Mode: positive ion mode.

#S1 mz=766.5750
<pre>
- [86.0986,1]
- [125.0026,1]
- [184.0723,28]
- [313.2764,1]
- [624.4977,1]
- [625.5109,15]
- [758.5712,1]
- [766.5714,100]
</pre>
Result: [M+H]+ of PC O-36:5, C44H80NO7P (rule-based lipid annotation). Sum composition; the individual chains are not resolved. RT 6.2 min.
Peak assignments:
  m/z 184.0723 C9H12O4+•
  m/z 624.4977 C33H71NO7P+ (loss of C11H10)
  m/z 766.5714 C44H81NO7P+ (precursor)

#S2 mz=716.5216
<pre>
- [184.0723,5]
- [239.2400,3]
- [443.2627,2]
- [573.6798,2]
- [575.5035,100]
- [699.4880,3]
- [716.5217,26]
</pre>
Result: Composition C39H75NO8P+; not identified further. RT 6.2 min.
Peak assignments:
  m/z 575.5035 C37H67O4+ (loss of C2H8NO4P)
  m/z 716.5217 C39H75NO8P+ (precursor)

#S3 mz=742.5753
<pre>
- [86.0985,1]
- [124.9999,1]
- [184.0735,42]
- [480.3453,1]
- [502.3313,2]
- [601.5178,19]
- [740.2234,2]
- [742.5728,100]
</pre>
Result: ether phosphatidylcholine; PC O-34:3; C42H80NO7P; [M+H]+. Only the total of carbons and double bonds is known. RT 6.6 min.
Peak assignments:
  m/z 184.0735 C5H15NO4P+
  m/z 601.5178 C39H69O4+ (loss of C3H12NO3P)
  m/z 742.5728 C42H81NO7P+ (precursor)

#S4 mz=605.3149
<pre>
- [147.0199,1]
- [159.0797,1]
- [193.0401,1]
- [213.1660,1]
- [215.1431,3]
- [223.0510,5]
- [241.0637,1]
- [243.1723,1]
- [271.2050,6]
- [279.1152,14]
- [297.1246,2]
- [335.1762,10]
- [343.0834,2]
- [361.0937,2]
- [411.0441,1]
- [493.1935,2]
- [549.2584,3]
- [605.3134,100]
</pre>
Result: Formula C33H50O6P2, ion [M+H]+. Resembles Bis (2,4-di-tert-butylphenyl) pentaerythritol diphosphite (CC(C)(C)c1cc(C(C)(C)C)ccc1OP1OCC2(CO1)COP(Oc1ccc(C(C)(C)C)cc1C(C)(C)C)OC2) but not peak for peak; possibly an isomer. RT 7.4 min.
Peak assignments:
  m/z 159.0797 C11H11O+
  m/z 215.1431 C15H19O+
  m/z 271.2050 C19H27O+
  m/z 279.1152 C15H20O3P+
  m/z 605.3134 C33H51O6P2+ (precursor)

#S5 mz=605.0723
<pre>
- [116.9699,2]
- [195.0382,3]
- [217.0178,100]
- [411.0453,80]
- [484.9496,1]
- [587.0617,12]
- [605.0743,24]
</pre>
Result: Ion C22H16F2N8O9P+; neutral C22H15F2N8O9P, RDBE 19; structure open. RT 8.8 min.
Peak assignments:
  m/z 587.0617 C22H14F2N8O8P+ (loss of H2O)
  m/z 605.0743 C22H16F2N8O9P+ (precursor)

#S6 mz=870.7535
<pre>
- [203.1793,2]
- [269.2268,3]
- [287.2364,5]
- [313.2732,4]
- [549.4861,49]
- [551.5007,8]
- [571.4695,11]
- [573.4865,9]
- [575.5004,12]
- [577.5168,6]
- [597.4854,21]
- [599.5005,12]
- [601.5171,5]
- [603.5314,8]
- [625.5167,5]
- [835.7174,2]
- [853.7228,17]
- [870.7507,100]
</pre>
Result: Composition C55H100NO6+; not identified further. Likely class: Glycerolipids. RT 10.1 min.
Peak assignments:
  m/z 203.1793 C15H23+
  m/z 269.2268 C20H29+
  m/z 287.2364 C20H31O+
  m/z 313.2732 C19H37O3+
  m/z 549.4861 C35H65O4+
  m/z 573.4865 C37H65O4+
  m/z 577.5168 C37H69O4+
  m/z 597.4854 C39H65O4+
  m/z 601.5171 C39H69O4+
  m/z 625.5167 C41H69O4+
  m/z 835.7174 C55H95O5+ (loss of H2O + NH3)
  m/z 870.7507 C55H100NO6+ (precursor)

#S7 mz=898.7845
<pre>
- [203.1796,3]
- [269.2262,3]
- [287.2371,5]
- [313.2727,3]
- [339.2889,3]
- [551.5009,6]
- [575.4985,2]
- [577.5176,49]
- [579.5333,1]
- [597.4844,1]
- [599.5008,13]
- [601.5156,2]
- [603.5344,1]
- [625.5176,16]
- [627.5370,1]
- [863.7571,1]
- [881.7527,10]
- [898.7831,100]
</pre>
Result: Composition C57H104NO6+; not identified further. RT 10.4 min.
Peak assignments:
  m/z 203.1796 C15H23+
  m/z 269.2262 C20H29+
  m/z 287.2371 C20H31O+
  m/z 313.2727 C19H37O3+
  m/z 339.2889 C21H39O3+
  m/z 577.5176 C37H69O4+
  m/z 599.5008 C39H67O4+
  m/z 625.5176 C41H69O4+
  m/z 898.7831 C57H104NO6+ (precursor)

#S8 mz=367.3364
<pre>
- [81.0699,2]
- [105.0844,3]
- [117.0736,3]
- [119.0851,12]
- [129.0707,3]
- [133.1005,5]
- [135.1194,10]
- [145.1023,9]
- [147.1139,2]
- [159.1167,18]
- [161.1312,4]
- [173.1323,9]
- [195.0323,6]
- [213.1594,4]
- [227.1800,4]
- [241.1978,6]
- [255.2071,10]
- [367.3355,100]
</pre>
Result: Composition C27H43+; not identified further. RT 10.7 min.
Peak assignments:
  m/z 81.0699 C6H9+
  m/z 119.0851 C9H11+
  m/z 129.0707 C10H9+
  m/z 133.1005 C10H13+
  m/z 145.1023 C11H13+
  m/z 159.1167 C12H15+
  m/z 173.1323 C13H17+ (loss of C14H26)
  m/z 227.1800 C17H23+ (loss of C10H20)
  m/z 367.3355 C27H43+ (precursor)

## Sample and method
Source given for the study: Homo sapiens/Rattus norvegicus
Study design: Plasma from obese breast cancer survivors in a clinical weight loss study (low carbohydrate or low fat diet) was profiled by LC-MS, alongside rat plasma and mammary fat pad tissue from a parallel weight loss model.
Sample metadata: method: QTOF positive mode
Data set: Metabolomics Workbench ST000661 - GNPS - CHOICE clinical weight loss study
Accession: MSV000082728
